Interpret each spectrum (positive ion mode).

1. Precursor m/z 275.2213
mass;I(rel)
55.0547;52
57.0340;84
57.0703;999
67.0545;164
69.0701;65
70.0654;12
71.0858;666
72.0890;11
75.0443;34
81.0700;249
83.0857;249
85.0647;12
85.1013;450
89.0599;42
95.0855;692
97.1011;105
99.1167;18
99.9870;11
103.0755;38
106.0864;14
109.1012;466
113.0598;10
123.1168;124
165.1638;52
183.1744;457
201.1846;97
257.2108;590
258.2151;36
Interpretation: Lipid MG 12:0 (C15H30O4, [M+H]+); chains and positions are not fixed. RT 7.0 min.
Peak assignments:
- 257.2108: C15H29O3+ (H2O lost)
- 201.1846: C12H25O2+ (C3H6O2 lost)
- 183.1744: C12H23O+ (C3H8O3 lost)
- 165.1638: C12H21+
- 123.1168: C9H15+
- 109.1012: C8H13+
- 97.1011: C7H13+
- 95.0855: C7H11+
- 85.1013: C6H13+
- 83.0857: C6H11+
- 81.0700: C6H9+
- 71.0858: C5H11+
- 69.0701: C5H9+
- 67.0545: C5H7+
- 57.0703: C4H9+
- 57.0340: C3H5O+
- 55.0547: C4H7+

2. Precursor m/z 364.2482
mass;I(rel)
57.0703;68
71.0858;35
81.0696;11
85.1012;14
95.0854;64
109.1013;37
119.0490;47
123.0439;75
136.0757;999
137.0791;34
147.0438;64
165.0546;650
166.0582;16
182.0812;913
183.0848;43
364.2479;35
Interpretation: C21H33NO4, seen as [M+H]+. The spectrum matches N-Dodecanoyl-L-Tyrosine, CCCCCCCCCCCC(=O)NC(Cc1ccc(O)cc1)C(=O)O (MSI level 2). Chain isomers are possible. RT 6.9 min.
Peak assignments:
- 364.2479: precursor
- 182.0812: C9H12NO3+
- 165.0546: C9H9O3+
- 147.0438: C9H7O2+
- 136.0757: C8H10NO+
- 123.0439: C7H7O2+
- 119.0490: C8H7O+
- 109.1013: C8H13+
- 95.0854: C7H11+
- 85.1012: C6H13+
- 81.0696: C6H9+
- 71.0858: C5H11+
- 57.0703: C4H9+

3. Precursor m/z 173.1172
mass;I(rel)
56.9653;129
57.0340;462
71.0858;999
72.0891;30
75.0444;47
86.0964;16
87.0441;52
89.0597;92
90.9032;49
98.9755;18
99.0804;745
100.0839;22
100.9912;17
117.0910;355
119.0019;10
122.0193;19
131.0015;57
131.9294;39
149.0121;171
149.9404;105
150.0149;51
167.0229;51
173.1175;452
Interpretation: The ion is C9H17O3+. RT 7.0 min.
Candidates, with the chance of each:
- [(2R)-2,3-dihydroxypropyl] hexanoate, CCCCCC(=O)OCC(O)CO as [M+H-H2O]+ (0.28)
- oxiran-2-ylmethyl hexanoate, CCCCCC(=O)OCC1CO1 as [M+H]+ (0.07)
- something else (0.65)
Peak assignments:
- 173.1175: precursor
- 117.0910: C6H13O2+ (C3H4O lost)
- 99.0804: C6H11O+ (C3H6O2 lost)
- 89.0597: C4H9O2+ (C5H8O lost)
- 87.0441: C4H7O2+ (C5H10O lost)
- 75.0444: C3H7O2+ (C6H10O lost)
- 71.0858: C5H11+
- 57.0340: C3H5O+

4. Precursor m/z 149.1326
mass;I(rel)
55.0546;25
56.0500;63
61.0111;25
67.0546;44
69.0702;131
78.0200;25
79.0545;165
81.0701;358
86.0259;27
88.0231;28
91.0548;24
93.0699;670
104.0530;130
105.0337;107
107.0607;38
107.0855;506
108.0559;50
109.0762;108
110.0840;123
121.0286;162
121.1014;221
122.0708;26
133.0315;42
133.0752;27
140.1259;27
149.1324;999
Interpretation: The ion is C11H17+. RT 7.0 min.
Peak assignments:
- 149.1324: precursor
- 121.1014: C9H13+ (C2H4 lost)
- 107.0855: C8H11+ (C3H6 lost)
- 93.0699: C7H9+ (C4H8 lost)
- 81.0701: C6H9+ (C5H8 lost)
- 79.0545: C6H7+ (C5H10 lost)
- 69.0702: C5H9+ (C6H8 lost)
- 67.0546: C5H7+ (C6H10 lost)

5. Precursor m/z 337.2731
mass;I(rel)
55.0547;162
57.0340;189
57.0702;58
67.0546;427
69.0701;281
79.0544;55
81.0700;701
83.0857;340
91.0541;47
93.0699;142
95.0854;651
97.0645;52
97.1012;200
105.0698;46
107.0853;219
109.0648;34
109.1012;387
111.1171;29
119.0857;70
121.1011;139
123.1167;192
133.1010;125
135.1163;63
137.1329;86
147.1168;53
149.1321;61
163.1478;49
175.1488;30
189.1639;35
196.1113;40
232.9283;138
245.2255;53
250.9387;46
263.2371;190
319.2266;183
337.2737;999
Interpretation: Lipid MG 18:2 (C21H38O4, [M+H-H2O]+); chains and positions are not fixed. RT 6.9 min.
Peak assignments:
- 337.2737: precursor
- 263.2371: C18H31O+ (C3H6O2 lost)
- 245.2255: C18H29+ (C3H8O3 lost)
- 189.1639: C14H21+
- 175.1488: C13H19+
- 163.1478: C12H19+
- 149.1321: C11H17+
- 147.1168: C11H15+
- 137.1329: C10H17+
- 135.1163: C10H15+
- 133.1010: C10H13+
- 123.1167: C9H15+
- 121.1011: C9H13+
- 119.0857: C9H11+
- 111.1171: C8H15+
- 109.1012: C8H13+
- 109.0648: C7H9O+
- 107.0853: C8H11+
- 105.0698: C8H9+
- 97.1012: C7H13+
- 97.0645: C6H9O+
- 95.0854: C7H11+
- 93.0699: C7H9+
- 91.0541: C7H7+
- 83.0857: C6H11+
- 81.0700: C6H9+
- 79.0544: C6H7+
- 69.0701: C5H9+
- 67.0546: C5H7+
- 57.0702: C4H9+
- 57.0340: C3H5O+
- 55.0547: C4H7+

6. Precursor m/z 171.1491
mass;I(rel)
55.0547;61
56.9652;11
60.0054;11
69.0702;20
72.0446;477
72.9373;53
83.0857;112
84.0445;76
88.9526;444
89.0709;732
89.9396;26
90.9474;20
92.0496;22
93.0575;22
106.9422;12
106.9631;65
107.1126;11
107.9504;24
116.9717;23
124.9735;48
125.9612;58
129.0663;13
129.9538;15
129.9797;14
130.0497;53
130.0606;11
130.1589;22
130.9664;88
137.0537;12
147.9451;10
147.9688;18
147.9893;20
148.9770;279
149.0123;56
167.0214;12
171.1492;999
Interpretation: The ion is C9H19N2O+. RT 6.9 min.
Candidates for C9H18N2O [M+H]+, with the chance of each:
- 3-Cyclohexyl-1,1-dimethylurea, CN(C)C(=O)NC1CCCCC1 (0.38)
- something else (0.62)
Peak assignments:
- 171.1492: precursor
- 89.0709: C3H9N2O+ (C6H10 lost)
- 84.0445: C4H6NO+ (C5H13N lost)
- 83.0857: C6H11+ (C3H8N2O lost)
- 72.0446: C3H6NO+ (C6H13N lost)
- 55.0547: C4H7+

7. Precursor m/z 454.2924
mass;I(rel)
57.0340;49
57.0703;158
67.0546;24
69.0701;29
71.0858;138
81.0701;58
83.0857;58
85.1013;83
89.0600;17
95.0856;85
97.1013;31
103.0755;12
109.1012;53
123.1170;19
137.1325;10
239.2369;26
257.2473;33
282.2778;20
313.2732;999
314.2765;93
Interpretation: LPE 16:0, C21H44NO7P, [M+H]+; lysophosphatidylethanolamine by its class-specific fragments. Branching and the place of the chain on the backbone are not determined. RT 6.8 min.
Peak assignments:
- 313.2732: C19H37O3+
- 109.1012: C8H13+
- 95.0856: C7H11+
- 85.1013: C6H13+
- 83.0857: C6H11+
- 81.0701: C6H9+
- 71.0858: C5H11+
- 57.0703: C4H9+
- 57.0340: C3H5O+

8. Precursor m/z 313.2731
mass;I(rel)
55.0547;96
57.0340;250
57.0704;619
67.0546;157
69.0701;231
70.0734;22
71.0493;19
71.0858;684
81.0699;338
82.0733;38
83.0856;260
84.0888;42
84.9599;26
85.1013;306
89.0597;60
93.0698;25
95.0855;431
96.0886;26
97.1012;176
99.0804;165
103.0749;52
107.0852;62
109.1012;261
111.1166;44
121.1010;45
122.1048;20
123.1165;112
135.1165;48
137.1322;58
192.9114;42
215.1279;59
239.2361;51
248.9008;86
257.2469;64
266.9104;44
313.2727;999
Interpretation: The ion is C19H37O3+. Class: Glycerolipids. Possibly formed in the source. RT 6.9 min.
Peak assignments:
- 313.2727: precursor
- 257.2469: C16H33O2+ (C3H4O lost)
- 239.2361: C16H31O+ (C3H6O2 lost)
- 137.1322: C10H17+
- 135.1165: C10H15+
- 123.1165: C9H15+
- 121.1010: C9H13+
- 111.1166: C8H15+
- 109.1012: C8H13+
- 107.0852: C8H11+
- 103.0749: C5H11O2+
- 99.0804: C6H11O+
- 97.1012: C7H13+
- 95.0855: C7H11+
- 85.1013: C6H13+
- 83.0856: C6H11+
- 81.0699: C6H9+
- 71.0858: C5H11+
- 69.0701: C5H9+
- 67.0546: C5H7+
- 57.0704: C4H9+
- 57.0340: C3H5O+
- 55.0547: C4H7+

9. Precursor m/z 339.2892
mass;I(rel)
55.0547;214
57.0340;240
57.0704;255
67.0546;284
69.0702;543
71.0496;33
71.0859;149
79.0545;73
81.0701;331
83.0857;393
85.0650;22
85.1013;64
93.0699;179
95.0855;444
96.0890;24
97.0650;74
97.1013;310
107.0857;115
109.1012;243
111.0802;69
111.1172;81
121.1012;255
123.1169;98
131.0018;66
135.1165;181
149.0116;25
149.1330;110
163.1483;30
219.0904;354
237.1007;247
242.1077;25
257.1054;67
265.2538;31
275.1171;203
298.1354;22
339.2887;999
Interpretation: The ion is C21H39O3+. Class: Glycerolipids. RT 7.0 min.
Peak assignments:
- 339.2887: precursor
- 265.2538: C18H33O+ (C3H6O2 lost)
- 163.1483: C12H19+
- 149.1330: C11H17+
- 135.1165: C10H15+
- 123.1169: C9H15+
- 121.1012: C9H13+
- 111.1172: C8H15+
- 111.0802: C7H11O+
- 109.1012: C8H13+
- 107.0857: C8H11+
- 97.1013: C7H13+
- 97.0650: C6H9O+
- 95.0855: C7H11+
- 93.0699: C7H9+
- 85.1013: C6H13+
- 85.0650: C5H9O+
- 83.0857: C6H11+
- 81.0701: C6H9+
- 79.0545: C6H7+
- 71.0859: C5H11+
- 71.0496: C4H7O+
- 69.0702: C5H9+
- 67.0546: C5H7+
- 57.0704: C4H9+
- 57.0340: C3H5O+
- 55.0547: C4H7+

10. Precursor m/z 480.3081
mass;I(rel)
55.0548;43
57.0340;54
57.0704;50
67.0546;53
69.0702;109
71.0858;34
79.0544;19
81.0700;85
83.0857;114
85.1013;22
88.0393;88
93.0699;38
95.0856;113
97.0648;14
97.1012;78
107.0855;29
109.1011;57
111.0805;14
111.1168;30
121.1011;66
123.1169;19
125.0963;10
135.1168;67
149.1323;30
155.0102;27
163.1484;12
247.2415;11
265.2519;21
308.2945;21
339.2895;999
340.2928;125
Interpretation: [M+H]+ of LPE 18:1, C23H46NO7P (rule-based lipid annotation). RT 7.0 min.
Peak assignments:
- 339.2895: C21H39O3+
- 135.1168: C10H15+
- 121.1011: C9H13+
- 109.1011: C8H13+
- 97.1012: C7H13+
- 95.0856: C7H11+
- 88.0393: C3H6NO2+
- 83.0857: C6H11+
- 81.0700: C6H9+
- 69.0702: C5H9+
- 67.0546: C5H7+
- 57.0704: C4H9+
- 57.0340: C3H5O+
- 55.0548: C4H7+

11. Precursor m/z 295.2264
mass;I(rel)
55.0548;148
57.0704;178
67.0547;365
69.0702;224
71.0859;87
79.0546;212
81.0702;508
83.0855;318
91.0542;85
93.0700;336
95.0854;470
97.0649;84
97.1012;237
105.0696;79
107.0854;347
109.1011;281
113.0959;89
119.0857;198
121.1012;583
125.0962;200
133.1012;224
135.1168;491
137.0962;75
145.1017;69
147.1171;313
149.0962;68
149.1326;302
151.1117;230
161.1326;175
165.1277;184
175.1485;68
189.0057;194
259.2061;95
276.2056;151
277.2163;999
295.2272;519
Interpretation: The ion is C18H31O3+. RT 7.1 min.
Peak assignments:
- 295.2272: precursor
- 277.2163: C18H29O2+ (H2O lost)
- 259.2061: C18H27O+ (2 H2O lost)
- 175.1485: C13H19+
- 165.1277: C11H17O+
- 161.1326: C12H17+
- 151.1117: C10H15O+
- 149.1326: C11H17+
- 149.0962: C10H13O+
- 147.1171: C11H15+
- 145.1017: C11H13+
- 137.0962: C9H13O+
- 135.1168: C10H15+
- 133.1012: C10H13+
- 125.0962: C8H13O+
- 121.1012: C9H13+
- 119.0857: C9H11+
- 113.0959: C7H13O+
- 109.1011: C8H13+
- 107.0854: C8H11+
- 105.0696: C8H9+
- 97.1012: C7H13+
- 97.0649: C6H9O+
- 95.0854: C7H11+
- 93.0700: C7H9+
- 91.0542: C7H7+
- 83.0855: C6H11+
- 81.0702: C6H9+
- 79.0546: C6H7+
- 71.0859: C5H11+
- 69.0702: C5H9+
- 67.0547: C5H7+
- 57.0704: C4H9+
- 55.0548: C4H7+

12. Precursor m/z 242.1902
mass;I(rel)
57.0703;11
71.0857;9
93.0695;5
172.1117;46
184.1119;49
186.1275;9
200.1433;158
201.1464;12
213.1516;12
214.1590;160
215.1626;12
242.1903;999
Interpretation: The ion is C17H24N+. RT 6.8 min.
Peak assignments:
- 242.1903: precursor
- 214.1590: C15H20N+ (C2H4 lost)
- 200.1433: C14H18N+ (C3H6 lost)
- 186.1275: C13H16N+ (C4H8 lost)
- 184.1119: C13H14N+ (C4H10 lost)
- 172.1117: C12H14N+ (C5H10 lost)
- 71.0857: C5H11+
- 57.0703: C4H9+

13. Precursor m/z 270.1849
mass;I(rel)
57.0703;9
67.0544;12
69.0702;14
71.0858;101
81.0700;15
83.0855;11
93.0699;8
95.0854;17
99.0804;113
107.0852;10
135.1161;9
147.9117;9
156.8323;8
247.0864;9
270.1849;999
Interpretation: Tentative composition C18H24NO+. RT 6.9 min.
Peak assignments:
- 270.1849: precursor
- 135.1161: C10H15+
- 107.0852: C8H11+
- 99.0804: C6H11O+
- 95.0854: C7H11+
- 93.0699: C7H9+
- 83.0855: C6H11+
- 81.0700: C6H9+
- 71.0858: C5H11+
- 69.0702: C5H9+
- 67.0544: C5H7+
- 57.0703: C4H9+

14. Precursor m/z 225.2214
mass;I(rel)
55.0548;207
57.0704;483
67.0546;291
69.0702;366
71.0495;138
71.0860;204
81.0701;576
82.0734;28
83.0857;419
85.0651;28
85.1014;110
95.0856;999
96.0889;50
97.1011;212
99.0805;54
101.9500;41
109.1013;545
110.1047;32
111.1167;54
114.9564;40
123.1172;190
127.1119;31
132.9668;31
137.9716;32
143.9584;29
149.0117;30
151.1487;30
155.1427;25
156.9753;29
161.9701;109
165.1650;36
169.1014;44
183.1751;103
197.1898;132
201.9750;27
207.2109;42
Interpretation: The ion is C15H29O+. RT 7.0 min.
Peak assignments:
- 207.2109: C15H27+ (H2O lost)
- 197.1898: C13H25O+ (C2H4 lost)
- 183.1751: C12H23O+ (C3H6 lost)
- 123.1172: C9H15+
- 111.1167: C8H15+
- 109.1013: C8H13+
- 99.0805: C6H11O+
- 97.1011: C7H13+
- 95.0856: C7H11+
- 85.1014: C6H13+
- 83.0857: C6H11+
- 81.0701: C6H9+
- 71.0860: C5H11+
- 71.0495: C4H7O+
- 69.0702: C5H9+
- 67.0546: C5H7+
- 57.0704: C4H9+
- 55.0548: C4H7+

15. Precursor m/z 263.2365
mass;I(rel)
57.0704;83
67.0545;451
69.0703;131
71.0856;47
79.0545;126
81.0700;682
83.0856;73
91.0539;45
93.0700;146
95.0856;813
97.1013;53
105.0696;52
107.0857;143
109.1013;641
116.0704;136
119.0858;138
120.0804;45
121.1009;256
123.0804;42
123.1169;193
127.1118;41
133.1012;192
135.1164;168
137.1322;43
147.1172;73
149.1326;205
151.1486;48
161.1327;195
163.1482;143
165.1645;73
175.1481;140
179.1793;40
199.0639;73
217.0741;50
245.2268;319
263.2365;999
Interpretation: The ion is C18H31O+. Class: Fatty Acyls. RT 6.9 min.
Peak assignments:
- 263.2365: precursor
- 245.2268: C18H29+ (H2O lost)
- 179.1793: C13H23+ (C5H8O lost)
- 175.1481: C13H19+ (C5H12O lost)
- 165.1645: C12H21+ (C6H10O lost)
- 163.1482: C12H19+
- 161.1327: C12H17+
- 151.1486: C11H19+
- 149.1326: C11H17+
- 147.1172: C11H15+
- 137.1322: C10H17+
- 135.1164: C10H15+
- 133.1012: C10H13+
- 127.1118: C8H15O+
- 123.1169: C9H15+
- 123.0804: C8H11O+
- 121.1009: C9H13+
- 119.0858: C9H11+
- 109.1013: C8H13+
- 107.0857: C8H11+
- 105.0696: C8H9+
- 97.1013: C7H13+
- 95.0856: C7H11+
- 93.0700: C7H9+
- 91.0539: C7H7+
- 83.0856: C6H11+
- 81.0700: C6H9+
- 79.0545: C6H7+
- 71.0856: C5H11+
- 69.0703: C5H9+
- 67.0545: C5H7+
- 57.0704: C4H9+

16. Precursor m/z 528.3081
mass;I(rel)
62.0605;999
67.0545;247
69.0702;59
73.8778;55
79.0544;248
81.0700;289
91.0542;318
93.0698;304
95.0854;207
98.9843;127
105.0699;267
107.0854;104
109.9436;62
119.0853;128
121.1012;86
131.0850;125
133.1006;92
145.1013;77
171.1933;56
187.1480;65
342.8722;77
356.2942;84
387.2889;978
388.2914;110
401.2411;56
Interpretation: Fragments are those of a lysophosphatidylethanolamine. Mass fits LPE 22:5, C27H46NO7P, as [M+H]+. The chain is known only by its carbons and double bonds. RT 6.9 min.
Peak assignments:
- 387.2889: C25H39O3+
- 356.2942: C24H38NO+
- 187.1480: C14H19+
- 145.1013: C11H13+
- 133.1006: C10H13+
- 131.0850: C10H11+
- 121.1012: C9H13+
- 119.0853: C9H11+
- 107.0854: C8H11+
- 105.0699: C8H9+
- 98.9843: H4O4P+
- 95.0854: C7H11+
- 93.0698: C7H9+
- 91.0542: C7H7+
- 81.0700: C6H9+
- 79.0544: C6H7+
- 69.0702: C5H9+
- 67.0545: C5H7+
- 62.0605: C2H8NO+

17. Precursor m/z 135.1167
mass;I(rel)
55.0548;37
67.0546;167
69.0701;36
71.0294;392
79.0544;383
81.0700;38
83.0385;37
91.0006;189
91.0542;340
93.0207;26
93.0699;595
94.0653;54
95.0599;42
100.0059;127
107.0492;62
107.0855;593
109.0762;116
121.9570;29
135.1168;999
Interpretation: The ion is C10H15+. RT 7.0 min.
Peak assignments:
- 135.1168: precursor
- 107.0855: C8H11+ (C2H4 lost)
- 93.0699: C7H9+ (C3H6 lost)
- 91.0542: C7H7+ (C3H8 lost)
- 81.0700: C6H9+ (C4H6 lost)
- 79.0544: C6H7+ (C4H8 lost)
- 69.0701: C5H9+ (C5H6 lost)
- 67.0546: C5H7+ (C5H8 lost)
- 55.0548: C4H7+ (C6H8 lost)

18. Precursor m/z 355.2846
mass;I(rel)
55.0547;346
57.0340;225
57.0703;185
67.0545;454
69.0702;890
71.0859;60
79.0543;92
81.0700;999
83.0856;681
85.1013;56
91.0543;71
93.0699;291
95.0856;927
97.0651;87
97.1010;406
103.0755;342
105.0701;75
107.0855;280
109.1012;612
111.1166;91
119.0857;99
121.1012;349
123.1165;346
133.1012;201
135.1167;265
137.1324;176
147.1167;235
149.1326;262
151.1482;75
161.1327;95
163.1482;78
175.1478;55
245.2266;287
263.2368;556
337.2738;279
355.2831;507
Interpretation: C21H39O4+; most likely C21H38O4 as [M+H]+. No structure assigned. RT 6.9 min.
Peak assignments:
- 355.2831: precursor
- 337.2738: C21H37O3+ (H2O lost)
- 263.2368: C18H31O+ (C3H8O3 lost)
- 245.2266: C18H29+
- 175.1478: C13H19+
- 163.1482: C12H19+
- 161.1327: C12H17+
- 151.1482: C11H19+
- 149.1326: C11H17+
- 147.1167: C11H15+
- 137.1324: C10H17+
- 135.1167: C10H15+
- 133.1012: C10H13+
- 123.1165: C9H15+
- 121.1012: C9H13+
- 119.0857: C9H11+
- 111.1166: C8H15+
- 109.1012: C8H13+
- 107.0855: C8H11+
- 105.0701: C8H9+
- 103.0755: C5H11O2+
- 97.1010: C7H13+
- 97.0651: C6H9O+
- 95.0856: C7H11+
- 93.0699: C7H9+
- 91.0543: C7H7+
- 85.1013: C6H13+
- 83.0856: C6H11+
- 81.0700: C6H9+
- 79.0543: C6H7+
- 71.0859: C5H11+
- 69.0702: C5H9+
- 67.0545: C5H7+
- 57.0703: C4H9+
- 57.0340: C3H5O+
- 55.0547: C4H7+

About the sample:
Source given for the study: food fermentation metagenome
Instrument: Q Exactive
Preparation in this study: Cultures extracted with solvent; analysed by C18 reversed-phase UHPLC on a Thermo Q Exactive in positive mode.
Method: C18 RP-UHPLC positive, Q Exactive
Title: cheese cultures - Jan 2018
